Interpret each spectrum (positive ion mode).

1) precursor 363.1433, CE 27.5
85.029 30 C4H5O2+
87.008 22 C3H3O3+
97.029 37 C5H5O2+
105.019 25 C3H5O4+
127.039 37 C6H7O3+
145.065 36 C10H9O+
147.080 24 C10H11O+
171.080 38 C12H11O+ (loss of C7H12O6)
187.112 21 C13H15O+ (loss of C6H8O6)
199.075 47 C13H11O2+ (loss of C6H12O5)
216.078 23 C13H12O3+•
217.086 100 C13H13O3+ (loss of C6H10O4)
241.122 23 C16H17O2+ (loss of C3H6O5)
259.133 96 C16H19O3+ (loss of C3H4O4)
The ion is best explained as C19H23O7+.

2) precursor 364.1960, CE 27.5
79.055 14 C6H7+
81.034 8 C5H5O+
85.029 5 C4H5O2+
91.055 13 C7H7+
93.070 100 C7H9+
95.049 4 C6H7O+
105.070 7 C8H9+
107.086 35 C8H11+
121.101 42 C9H13+
131.086 3
136.062 38
149.096 44 C10H13O+
167.106 31 C10H15O2+ (loss of C6H15NO6)
364.199 16 precursor
The ion is C16H30NO8+.

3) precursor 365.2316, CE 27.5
55.055 33 C4H7+
67.055 39 C5H7+
69.034 17 C4H5O+
69.071 45 C5H9+
79.055 32 C6H7+
81.070 27 C6H9+
91.055 26 C7H7+
93.070 24 C7H9+
97.101 20 C7H13+
105.070 17 C8H9+
223.132 31 C13H19O3+ (loss of C8H14O2)
273.185 18 C18H25O2+ (loss of C3H8O3)
291.195 100 C18H27O3+ (loss of C3H6O2)
365.232 60 precursor
The ion is C21H33O5+.

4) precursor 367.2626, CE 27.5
67.055 50 C5H7+
81.070 69 C6H9+
91.055 48 C7H7+
93.070 82 C7H9+
95.086 68 C7H11+
105.070 91 C8H9+
107.086 67 C8H11+
119.086 100 C9H11+
121.101 46 C9H13+
131.086 61 C10H11+
133.101 61 C10H13+
145.101 76 C11H13+
157.101 50 C12H13+
161.096 52 C11H13O+
The ion is C25H35O2+. Likely class: Prenol lipids.

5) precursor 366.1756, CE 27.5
69.034 33 C4H5O+
69.915 7
81.034 21 C5H5O+
85.029 100 C4H5O2+
87.008 48 C3H3O3+
97.029 36 C5H5O2+
99.045 12 C5H7O2+
105.019 94 C3H5O4+
109.029 30 C6H5O2+
127.039 81 C6H7O3+
145.049 37 C6H9O4+
159.029 9 C6H7O5+
231.050 26
249.060 11 C9H13O8+ (loss of C6H15NO)
Likely formula C15H24O9 ([M+NH4]+, ion C15H28NO9+).
Possible structures for C15H24O9 [M+NH4]+ (probability): CCC=CCCOC1OC(COC(=O)CC(=O)O)C(O)C(O)C1O, p=0.43; other, p=0.57

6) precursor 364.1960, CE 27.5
75.045 30 C3H7O2+
81.034 13 C5H5O+
85.029 14 C4H5O2+
91.055 13 C7H7+
93.070 100 C7H9+
105.070 10 C8H9+
107.086 24 C8H11+
111.081 12 C7H11O+
121.101 43 C9H13+
136.062 27
149.096 17 C10H13O+
167.106 27
302.174 21
320.185 11
[M+NH4]+ of C16H26O8. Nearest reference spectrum [(2S,3R,4S,5S,6R)-3,4,5-trihydroxy-6-(hydroxymethyl)oxan-2-yl] (2E,6E)-8-hydroxy-2,6-dimethylocta-2,6-dienoate, CC(=CCO)CCC=C(C)C(=O)OC1OC(CO)C(O)C(O)C1O; the fit is partial, so an isomer is as likely.

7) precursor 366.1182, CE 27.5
70.066 10 C4H8N+
86.097 12 C5H12N+
113.024 11 C5H5O3+
118.065 35 C8H8N+
130.065 100 C9H8N+
144.081 78 C10H10N+
154.065 11 C11H8N+
156.081 9 C11H10N+
158.060 12 C10H8NO+
172.076 56 C11H10NO+ (loss of C6H10O7)
184.076 10 C12H10NO+ (loss of C5H10O7)
190.086 40 C11H12NO2+ (loss of C6H8O6)
212.071 8 C13H10NO2+ (loss of C4H10O6)
272.092 9 C15H14NO4+ (loss of C2H6O4)
The ion is C17H20NO8+.

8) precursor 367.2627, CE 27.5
79.055 42 C6H7+
81.070 50 C6H9+
91.055 53 C7H7+
93.070 84 C7H9+
95.086 48 C7H11+
105.070 91 C8H9+
107.086 65 C8H11+
119.086 100 C9H11+
121.101 48 C9H13+
131.085 58 C10H11+
133.101 62 C10H13+
145.101 62 C11H13+
157.101 44 C12H13+
161.096 42 C11H13O+
The ion is C25H35O2+. Likely class: Prenol lipids.

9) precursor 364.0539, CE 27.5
69.034 25 C4H5O+
81.034 24 C5H5O+
85.029 59 C4H5O2+
87.008 23 C3H3O3+
97.029 82 C5H5O2+
105.019 66 C3H5O4+
109.029 31 C6H5O2+
127.039 100 C6H7O3+
145.049 44 C6H9O4+
231.050 40
248.077 12
249.060 29
266.087 28 C9H16NO8+ (loss of H2O4S)
284.097 32 C9H18NO9+ (loss of SO3)
The ion is C9H18NO12S+.

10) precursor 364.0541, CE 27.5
72.082 42
81.034 42 C5H5O+
85.029 60 C4H5O2+
87.008 28 C3H3O3+
97.029 91 C5H5O2+
105.019 72 C3H5O4+
109.029 30 C6H5O2+
120.081 76
127.039 100 C6H7O3+
145.050 41 C6H9O4+
231.050 40
249.060 37
266.087 38 C9H16NO8+ (loss of H2O4S)
284.097 37 C9H18NO9+ (loss of SO3)
The ion is C9H18NO12S+.

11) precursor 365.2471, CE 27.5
67.055 39 C5H7+
81.070 32 C6H9+
93.070 40 C7H9+
95.050 50 C6H7O+
95.086 46 C7H11+
105.070 47 C8H9+
107.086 35 C8H11+
119.086 50 C9H11+
145.101 31 C11H13+
157.101 36 C12H13+
159.117 42 C12H15+
195.117 35 C15H15+ (loss of C10H18O2)
347.237 35 C25H31O+ (loss of H2O)
365.247 100 precursor
The ion is C25H33O2+.

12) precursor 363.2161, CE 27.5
79.055 20 C6H7+
91.055 16 C7H7+
103.055 21 C8H7+
105.070 36 C8H9+
118.042 19 C8H6O+•
124.052 24 C7H8O2+•
133.065 52 C9H9O+
135.080 15 C9H11O+
137.060 40 C8H9O2+
165.091 100 C10H13O2+ (loss of C11H18O3)
193.086 69 C11H13O3+ (loss of C10H18O2)
221.080 35 C12H13O4+ (loss of C9H18O)
276.172 20 C17H24O3+•
345.206 16 C21H29O4+ (loss of H2O)
The ion is C21H31O5+.

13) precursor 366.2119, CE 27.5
67.055 28 C5H7+
69.034 47 C4H5O+
81.034 41 C5H5O+
81.070 27 C6H9+
85.029 100 C4H5O2+
87.008 35 C3H3O3+
97.029 42 C5H5O2+
105.019 43 C3H5O4+
109.029 28 C6H5O2+
109.102 53 C8H13+
127.039 75 C6H7O3+
133.101 58 C10H13+
151.112 65 C10H15O+
169.122 73 C10H17O2+ (loss of C6H15NO6)
Likely formula C16H28O8 ([M+NH4]+, ion C16H32NO8+).

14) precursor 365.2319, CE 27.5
55.055 25 C4H7+
67.055 34 C5H7+
69.071 41 C5H9+
79.055 28 C6H7+
81.070 25 C6H9+
91.055 18 C7H7+
93.070 20 C7H9+
95.086 15 C7H11+
97.029 17 C5H5O2+
97.102 16 C7H13+
223.133 30 C13H19O3+ (loss of C8H14O2)
285.101 19
291.195 100 C18H27O3+ (loss of C3H6O2)
365.232 42 precursor
The ion is C21H33O5+.

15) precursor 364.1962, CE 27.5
79.055 40 C6H7+
81.034 32 C5H5O+
83.050 21 C5H7O+
85.029 40 C4H5O2+
93.070 16 C7H9+
105.070 21 C8H9+
107.086 100 C8H11+
111.044 52 C6H7O2+
121.102 22 C9H13+
125.096 24 C8H13O+
136.062 67
149.096 25 C10H13O+
167.107 37 C10H15O2+ (loss of C6H15NO6)
302.175 65
Likely formula C16H26O8 ([M+NH4]+, ion C16H30NO8+).

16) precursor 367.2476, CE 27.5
55.055 22 C4H7+
67.055 23 C5H7+
69.071 20 C5H9+
71.086 44 C5H11+
79.055 18 C6H7+
81.070 22 C6H9+
93.070 12 C7H9+
95.086 12 C7H11+
97.102 11 C7H13+
99.081 35 C6H11O+
107.086 13 C8H11+
125.096 11 C8H13O+
293.211 100 C18H29O3+ (loss of C3H6O2)
367.249 29 precursor
The ion is C21H35O5+.

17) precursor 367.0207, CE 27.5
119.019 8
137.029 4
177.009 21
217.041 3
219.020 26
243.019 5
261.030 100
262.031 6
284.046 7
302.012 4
No annotation.

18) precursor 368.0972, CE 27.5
69.034 5 C4H5O+
85.029 5 C4H5O2+
91.055 9 C7H7+
95.013 5 C5H3O2+
97.029 9 C5H5O2+
113.024 6 C5H5O3+
119.049 17 C8H7O+
123.008 7
147.044 100 C9H7O2+
149.060 4 C9H9O2+
163.039 5 C9H7O3+
165.055 62 C9H9O3+
169.013 6 C7H5O5+ (loss of C9H13NO4)
177.055 30 C10H9O3+ (loss of C6H9NO6)
The ion is C16H18NO9+.

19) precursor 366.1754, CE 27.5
55.019 7 C3H3O+
69.034 38 C4H5O+
73.029 7 C3H5O2+
81.034 24 C5H5O+
85.029 100 C4H5O2+
87.008 38 C3H3O3+
97.029 32 C5H5O2+
99.044 15 C5H7O2+
105.019 66 C3H5O4+
109.029 31 C6H5O2+
127.039 69 C6H7O3+
145.049 34 C6H9O4+
159.029 14 C6H7O5+
231.050 16
Likely formula C15H24O9 ([M+NH4]+, ion C15H28NO9+).
Possible structures for C15H24O9 [M+NH4]+ (probability): CCC=CCCOC1OC(COC(=O)CC(=O)O)C(O)C(O)C1O, p=0.43; other, p=0.57

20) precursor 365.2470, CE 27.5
81.070 28 C6H9+
91.055 37 C7H7+
93.070 42 C7H9+
95.050 42 C6H7O+
105.070 54 C8H9+
119.086 47 C9H11+
121.101 34 C9H13+
131.085 27 C10H11+
143.085 32 C11H11+
145.101 40 C11H13+
157.101 35 C12H13+
207.116 28 C16H15+ (loss of C9H18O2)
347.236 25
365.247 100 precursor
The ion is C25H33O2+.

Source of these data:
Species named by the depositors: Oenanthe javanica
Acquired on: Q Exactive
Title: Reference metabolome of Oenanthe javanica, several tissues, redundant spectra removed
